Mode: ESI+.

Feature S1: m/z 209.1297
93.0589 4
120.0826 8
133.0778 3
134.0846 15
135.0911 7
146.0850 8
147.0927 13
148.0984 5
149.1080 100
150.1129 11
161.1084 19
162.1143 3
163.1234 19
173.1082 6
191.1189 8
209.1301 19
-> Composition C11H17N2O2+; not identified further. Eluted at 3.5 min.
Peak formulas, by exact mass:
  120.0826 C8H10N+ (loss of C3H7NO2)
  134.0846 C8H10N2+•
  147.0927 C9H11N2+ (loss of C2H6O2)
  149.1080 C9H13N2+ (loss of C2H4O2)
  161.1084 C10H13N2+ (loss of CH4O2)
  163.1234 C10H15N2+ (loss of CH2O2)
  173.1082 C11H13N2+ (loss of 2 H2O)
  191.1189 C11H15N2O+ (loss of H2O)
  209.1301 C11H17N2O2+ precursor

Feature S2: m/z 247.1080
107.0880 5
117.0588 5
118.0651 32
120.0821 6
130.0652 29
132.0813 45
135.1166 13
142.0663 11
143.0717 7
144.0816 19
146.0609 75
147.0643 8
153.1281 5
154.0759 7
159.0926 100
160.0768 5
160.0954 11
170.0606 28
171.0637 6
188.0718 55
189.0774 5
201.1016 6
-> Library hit: N-Acetyltryptophan; C13H14N2O3; [M+H]+; [nH]1cc(CC(NC(C)=O)C(=O)O)c2ccccc12. Stereochemistry is not determined. Belongs to Organic acids and derivatives / Carboxylic acids and derivatives. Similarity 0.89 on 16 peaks. Eluted at 3.6 min.
Peak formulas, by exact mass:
  118.0651 C8H8N+ from *c1c[nH]c2ccccc12
  130.0652 C9H8N+ indolylmethyl (quinolinium)
  132.0813 C9H10N+ from *Cc1c[nH]c2ccccc12
  142.0663 C10H8N+
  143.0717 C7H11O3+
  144.0816 C10H10N+
  146.0609 C9H8NO+
  159.0926 C10H11N2+ tryptophan immonium
  160.0768 C10H10NO+ (loss of C3H5NO2)
  170.0606 C11H8NO+ (loss of C2H7NO2)
  188.0718 C11H10NO2+ from *C(Cc1c[nH]c2ccccc12)C(=O)O

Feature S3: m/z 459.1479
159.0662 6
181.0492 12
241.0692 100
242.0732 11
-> Composition C18H28NaO12+; not identified further. Eluted at 3.7 min.
Peak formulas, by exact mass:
  159.0662 C7H11O4+
  181.0492 C7H10NaO4+
  241.0692 C9H14NaO6+

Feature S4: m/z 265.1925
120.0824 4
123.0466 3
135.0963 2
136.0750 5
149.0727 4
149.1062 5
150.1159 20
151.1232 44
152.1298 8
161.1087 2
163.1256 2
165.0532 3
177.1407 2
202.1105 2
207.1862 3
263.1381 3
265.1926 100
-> Composition C15H25N2O2+; not identified further. Class: Carboxylic acids and derivatives. Eluted at 3.8 min.
Peak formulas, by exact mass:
  120.0824 C8H10N+
  149.0727 C8H9N2O+
  150.1159 C9H14N2+•
  151.1232 C9H15N2+
  161.1087 C10H13N2+
  177.1407 C11H17N2+ (loss of C4H8O2)
  207.1862 C13H23N2+ (loss of C2H2O2)
  265.1926 C15H25N2O2+ precursor

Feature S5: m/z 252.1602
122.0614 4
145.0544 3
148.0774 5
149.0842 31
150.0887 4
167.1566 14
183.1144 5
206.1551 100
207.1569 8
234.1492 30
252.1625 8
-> Ion C14H22NO3+, likely [M+H]+ of C14H21NO3; structure open. Eluted at 3.8 min.
Peak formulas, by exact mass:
  122.0614 C7H8NO+
  148.0774 C9H10NO+
  149.0842 C9H11NO+•
  206.1551 C13H20NO+ (loss of CH2O2)
  234.1492 C14H20NO2+ (loss of H2O)
  252.1625 C14H22NO3+ precursor

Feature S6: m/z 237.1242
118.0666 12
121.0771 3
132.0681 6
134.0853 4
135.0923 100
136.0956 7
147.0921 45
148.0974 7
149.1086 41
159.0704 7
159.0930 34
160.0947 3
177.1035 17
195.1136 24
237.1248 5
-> Ion C12H17N2O3+, likely [M+H]+ of C12H16N2O3; structure open. Eluted at 3.9 min.
Peak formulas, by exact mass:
  118.0666 C8H8N+
  135.0923 C8H11N2+
  147.0921 C9H11N2+ (loss of C3H6O3)
  149.1086 C9H13N2+ (loss of C3H4O3)
  159.0930 C10H11N2+ (loss of C2H6O3)
  177.1035 C10H13N2O+ (loss of C2H4O2)
  195.1136 C10H15N2O2+ (loss of C2H2O)
  237.1248 C12H17N2O3+ precursor

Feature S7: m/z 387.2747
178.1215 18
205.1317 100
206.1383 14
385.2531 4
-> Composition C20H36N4NaO2+; not identified further. Eluted at 4.1 min.
Peak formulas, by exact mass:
  178.1215 C9H17NNaO+
  205.1317 C10H18N2NaO+

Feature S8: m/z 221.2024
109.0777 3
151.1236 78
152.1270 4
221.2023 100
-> Composition C14H25N2+; not identified further. Eluted at 4.2 min.
Peak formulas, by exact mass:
  151.1236 C9H15N2+ (loss of C5H10)
  221.2023 C14H25N2+ precursor

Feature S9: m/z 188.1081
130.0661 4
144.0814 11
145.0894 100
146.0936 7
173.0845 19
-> Ion C12H14NO+, likely [M+H]+ of C12H13NO; structure open. Eluted at 4.7 min.
Peak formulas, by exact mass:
  144.0814 C10H10N+ (loss of C2H4O)
  145.0894 C10H11N+•
  173.0845 C11H11NO+•

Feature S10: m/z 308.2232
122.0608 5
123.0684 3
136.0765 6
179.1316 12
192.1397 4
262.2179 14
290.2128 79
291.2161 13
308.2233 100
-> Ion C18H30NO3+, likely [M+H]+ of C18H29NO3; structure open. Class: Pyridines and derivatives. Eluted at 4.7 min.
Peak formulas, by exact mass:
  122.0608 C7H8NO+
  136.0765 C8H10NO+
  179.1316 C11H17NO+•
  192.1397 C12H18NO+
  262.2179 C17H28NO+ (loss of CH2O2)
  290.2128 C18H28NO2+ (loss of H2O)
  308.2233 C18H30NO3+ precursor

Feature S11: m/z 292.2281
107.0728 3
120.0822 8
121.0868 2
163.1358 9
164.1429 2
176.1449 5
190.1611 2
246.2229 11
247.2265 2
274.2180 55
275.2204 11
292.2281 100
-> Ion C18H30NO2+, likely [M+H]+ of C18H29NO2; structure open. Eluted at 4.7 min.
Peak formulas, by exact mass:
  120.0822 C8H10N+
  163.1358 C11H17N+•
  176.1449 C12H18N+
  246.2229 C17H28N+ (loss of CH2O2)
  274.2180 C18H28NO+ (loss of H2O)
  292.2281 C18H30NO2+ precursor

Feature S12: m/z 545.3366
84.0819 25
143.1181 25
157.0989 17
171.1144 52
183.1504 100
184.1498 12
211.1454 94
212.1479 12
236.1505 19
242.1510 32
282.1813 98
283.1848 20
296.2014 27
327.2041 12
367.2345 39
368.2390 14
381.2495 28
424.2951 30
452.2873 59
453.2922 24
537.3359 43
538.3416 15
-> No confident match or formula. Eluted at 4.7 min.

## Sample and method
Source given for the study: food metagenome
MS platform: maXis
Preparation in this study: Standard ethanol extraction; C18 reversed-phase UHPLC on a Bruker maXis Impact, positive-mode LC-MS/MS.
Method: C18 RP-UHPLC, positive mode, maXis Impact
Extract: ethanol
Material: Truffle & Salt
Dataset: GFOP - Food - Plate10 complex condiments
MassIVE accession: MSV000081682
